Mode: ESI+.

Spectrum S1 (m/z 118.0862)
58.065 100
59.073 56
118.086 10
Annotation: Composition C5H12NO2+; not identified further. Likely class: Carboxylic acids and derivatives. (p = 1.00). Eluted at 0.4 min. Collision energy 45.
Assigned peaks: 118.086: C5H12NO2+ (precursor) | 58.065: C3H8N+ (loss of C2H4O2)

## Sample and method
Sample origin: Homo sapiens
Acquired on: Thermo Orbitrap Fusion Lumos Tribrid
Health: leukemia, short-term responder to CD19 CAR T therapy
Method: reversed-phase positive mode
Material: CAR-T cells
Treatment: rapamycin (mTOR inhibitor)
Sample metadata: outcome: Short term responders
Title: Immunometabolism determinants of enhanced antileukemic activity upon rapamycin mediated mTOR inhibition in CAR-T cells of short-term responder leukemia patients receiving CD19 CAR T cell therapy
